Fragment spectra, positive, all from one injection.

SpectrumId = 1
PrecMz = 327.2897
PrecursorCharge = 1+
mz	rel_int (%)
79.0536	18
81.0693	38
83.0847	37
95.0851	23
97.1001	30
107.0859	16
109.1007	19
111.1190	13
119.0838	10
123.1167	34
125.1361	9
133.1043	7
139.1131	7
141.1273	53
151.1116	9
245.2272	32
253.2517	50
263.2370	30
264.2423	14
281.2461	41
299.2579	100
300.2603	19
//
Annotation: Likely formula C20H38O3 ([M+H]+, ion C20H39O3+). Estimated probability 0.96. Observed at 420 s.
Candidates for C20H38O3 [M+H]+, with the chance of each: ethyl 10-oxooctadecanoate, CCCCCCCCC(=O)CCCCCCCCC(=O)OCC (25%); not listed (75%)
Peak formulas, by exact mass: 299.2579 C18H35O3+; 281.2461 C18H33O2+; 263.2370 C18H31O+; 253.2517 C17H33O+; 151.1116 C10H15O+; 141.1273 C9H17O+; 123.1167 C9H15+; 109.1007 C8H13+; 107.0859 C8H11+; 97.1001 C7H13+; 95.0851 C7H11+; 83.0847 C6H11+; 81.0693 C6H9+; 79.0536 C6H7+

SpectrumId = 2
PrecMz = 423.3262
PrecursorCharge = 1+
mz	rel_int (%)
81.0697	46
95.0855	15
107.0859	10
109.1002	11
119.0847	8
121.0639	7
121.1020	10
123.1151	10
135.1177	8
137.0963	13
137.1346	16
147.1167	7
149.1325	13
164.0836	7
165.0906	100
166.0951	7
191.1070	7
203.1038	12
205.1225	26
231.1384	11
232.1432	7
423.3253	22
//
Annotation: The ion is C29H43O2+. Class: Prenol lipids. Estimated probability 1.00. Observed at 492 s.
Candidates, with the chance of each: Vatiquinone, CC(C)=CCCC(C)=CCCC(C)=CCCC(C)(O)CCC1=C(C)C(=O)C(C)=C(C)C1=O as [M+H-H2O]+ (30%); CC(C)=CCCC(C)=CC=CC(C)=CCCC1(C)CCc2c(C)c(O)c(C)c(C)c2O1 as [M+H]+ (10%); not listed (60%)
Peak formulas, by exact mass: 423.3253 C29H43O2+ precursor; 231.1384 C15H19O2+; 205.1225 C13H17O2+; 191.1070 C12H15O2+; 165.0906 C10H13O2+; 149.1325 C11H17+; 147.1167 C11H15+; 137.0963 C9H13O+; 121.0639 C8H9O+; 119.0847 C9H11+; 109.1002 C8H13+; 107.0859 C8H11+; 95.0855 C7H11+; 81.0697 C6H9+

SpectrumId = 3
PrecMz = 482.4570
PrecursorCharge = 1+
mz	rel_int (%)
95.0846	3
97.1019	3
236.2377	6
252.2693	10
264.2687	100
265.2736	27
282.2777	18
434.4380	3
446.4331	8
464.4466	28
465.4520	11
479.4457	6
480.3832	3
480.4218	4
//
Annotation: Cer 18:1;O2/12:0, C30H59NO3, [M+H]+; ceramide by its class-specific fragments. Observed at 500 s.
Peak formulas, by exact mass: 464.4466 C30H58NO2+; 282.2777 C18H36NO+; 264.2687 C18H34N+; 236.2377 C16H30N+

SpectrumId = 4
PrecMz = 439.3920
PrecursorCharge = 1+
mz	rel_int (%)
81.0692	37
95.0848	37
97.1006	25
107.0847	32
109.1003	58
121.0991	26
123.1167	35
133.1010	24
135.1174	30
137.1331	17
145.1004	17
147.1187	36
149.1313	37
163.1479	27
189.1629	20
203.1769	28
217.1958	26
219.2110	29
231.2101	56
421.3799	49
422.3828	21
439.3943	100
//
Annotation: The ion is C31H51O+. Class: Prenol lipids. Estimated probability 1.00. Observed at 505 s.
Peak formulas, by exact mass: 439.3943 C31H51O+ precursor; 231.2101 C17H27+; 219.2110 C16H27+; 189.1629 C14H21+; 163.1479 C12H19+; 149.1313 C11H17+; 145.1004 C11H13+; 137.1331 C10H17+; 135.1174 C10H15+; 133.1010 C10H13+; 123.1167 C9H15+; 109.1003 C8H13+; 107.0847 C8H11+; 97.1006 C7H13+; 95.0848 C7H11+; 81.0692 C6H9+

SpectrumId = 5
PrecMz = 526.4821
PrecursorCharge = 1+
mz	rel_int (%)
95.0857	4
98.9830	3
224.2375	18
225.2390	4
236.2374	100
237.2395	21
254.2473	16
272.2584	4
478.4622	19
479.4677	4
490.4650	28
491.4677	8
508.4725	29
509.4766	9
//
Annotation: The ion is C32H64NO4+. Estimated probability 1.00. Observed at 513 s.
Peak formulas, by exact mass: 508.4725 C32H62NO3+; 478.4622 C31H60NO2+; 272.2584 C16H34NO2+; 254.2473 C16H32NO+; 236.2374 C16H30N+; 224.2375 C15H30N+

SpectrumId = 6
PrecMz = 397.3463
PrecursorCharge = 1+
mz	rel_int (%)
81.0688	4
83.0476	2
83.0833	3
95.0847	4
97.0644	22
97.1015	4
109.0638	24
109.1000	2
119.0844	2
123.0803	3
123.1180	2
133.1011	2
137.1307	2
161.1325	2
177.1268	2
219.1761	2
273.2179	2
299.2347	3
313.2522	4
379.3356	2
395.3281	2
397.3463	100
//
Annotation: Likely formula C28H44O ([M+H]+, ion C28H45O+). Class: Steroids and steroid derivatives. Estimated probability 0.93. Observed at 517 s.
Candidates for C28H44O [M+H]+, with the chance of each: Ergosta-4,24(28)-dien-3-one, C=C(CCC(C)C1CCC2C3CCC4=CC(=O)CCC4(C)C3CCC12C)C(C)C (30%); CCC(C=CCC1CCC2C3CCC4=CC(=O)CCC4(C)C3CCC12C)C(C)C (4%); not listed (66%)
Peak formulas, by exact mass: 397.3463 C28H45O+ precursor; 379.3356 C28H43+; 313.2522 C22H33O+; 177.1268 C12H17O+; 161.1325 C12H17+; 133.1011 C10H13+; 123.0803 C8H11O+; 119.0844 C9H11+; 109.1000 C8H13+; 109.0638 C7H9O+; 97.1015 C7H13+; 97.0644 C6H9O+; 95.0847 C7H11+; 81.0688 C6H9+

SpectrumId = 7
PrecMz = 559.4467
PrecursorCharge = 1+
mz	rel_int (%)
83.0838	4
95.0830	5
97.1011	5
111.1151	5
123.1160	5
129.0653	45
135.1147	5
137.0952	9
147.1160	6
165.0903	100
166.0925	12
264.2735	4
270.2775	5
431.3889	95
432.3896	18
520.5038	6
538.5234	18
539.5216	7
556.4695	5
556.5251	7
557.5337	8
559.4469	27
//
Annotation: Likely formula C34H58N2O4 ([M+H]+, ion C34H59N2O4+). Estimated probability 0.92. Observed at 530 s.
Peak formulas, by exact mass: 559.4469 C34H59N2O4+ precursor; 431.3889 C29H51O2+; 165.0903 C10H13O2+; 147.1160 C11H15+; 137.0952 C9H13O+; 129.0653 C5H9N2O2+; 123.1160 C9H15+; 97.1011 C7H13+

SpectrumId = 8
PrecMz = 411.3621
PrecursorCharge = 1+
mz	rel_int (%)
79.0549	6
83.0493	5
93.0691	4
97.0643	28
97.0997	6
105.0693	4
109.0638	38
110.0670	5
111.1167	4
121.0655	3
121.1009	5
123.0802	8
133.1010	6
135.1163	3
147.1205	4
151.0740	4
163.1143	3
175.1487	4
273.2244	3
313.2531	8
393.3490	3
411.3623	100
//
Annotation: Likely formula C29H46O ([M+H]+, ion C29H47O+). Estimated probability 0.95. Observed at 539 s.
Candidates for C29H46O [M+H]+, with the chance of each: Stigmasta-4,22-dien-3-one, CCC(C=CC(C)C1CCC2C3CCC4=CC(=O)CCC4(C)C3CCC12C)C(C)C (21%); C=C(CCC(C)C1CCC2C3CCC4=CC(=O)CCC4(C)C3CCC12C)C(C)CC (3%); not listed (76%)
Peak formulas, by exact mass: 411.3623 C29H47O+ precursor; 175.1487 C13H19+; 135.1163 C10H15+; 133.1010 C10H13+; 123.0802 C8H11O+; 121.1009 C9H13+; 121.0655 C8H9O+; 111.1167 C8H15+; 109.0638 C7H9O+; 105.0693 C8H9+; 97.0643 C6H9O+; 93.0691 C7H9+; 83.0493 C5H7O+; 79.0549 C6H7+

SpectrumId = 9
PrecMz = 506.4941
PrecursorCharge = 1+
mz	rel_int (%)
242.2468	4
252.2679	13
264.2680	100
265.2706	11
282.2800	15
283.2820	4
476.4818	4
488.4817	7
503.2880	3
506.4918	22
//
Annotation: The ion is C33H64NO2+. Estimated probability 1.00. Observed at 548 s.
Peak formulas, by exact mass: 506.4918 C33H64NO2+ precursor; 488.4817 C33H62NO+; 476.4818 C32H62NO+; 264.2680 C18H34N+; 252.2679 C17H34N+

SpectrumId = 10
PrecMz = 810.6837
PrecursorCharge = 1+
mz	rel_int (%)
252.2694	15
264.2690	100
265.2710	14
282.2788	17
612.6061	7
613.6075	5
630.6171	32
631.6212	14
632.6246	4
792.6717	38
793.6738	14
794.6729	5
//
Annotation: Fragments are those of a hexosylceramide. Mass fits HexCer 18:1;O2/24:1, C48H91NO8, as [M+H]+. Observed at 551 s.
Peak formulas, by exact mass: 792.6717 C48H90NO7+; 630.6171 C42H80NO2+; 612.6061 C42H78NO+; 282.2788 C18H36NO+

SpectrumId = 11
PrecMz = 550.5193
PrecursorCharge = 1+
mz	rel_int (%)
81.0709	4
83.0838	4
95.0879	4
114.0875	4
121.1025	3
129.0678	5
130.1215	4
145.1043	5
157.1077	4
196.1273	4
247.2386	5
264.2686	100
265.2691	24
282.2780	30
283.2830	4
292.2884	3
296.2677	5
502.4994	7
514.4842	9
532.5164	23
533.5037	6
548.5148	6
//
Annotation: Fragments are those of a ceramide. Mass fits Cer 18:1;O2/17:1, C35H67NO3, as [M+H]+. Observed at 580 s.
Peak formulas, by exact mass: 282.2780 C18H36NO+; 264.2686 C18H34N+

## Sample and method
Organism: Homo sapiens
Acquired on: maXis
Sample metadata: material: feces (swab extract); extract: 90% ethanol; method: RP C18 LC-MS/MS positive, maXis qTOF
Data set: AMG 500 antibiotics 09222016
Keywords: Fecal, American Gut, antibiotic
Accession: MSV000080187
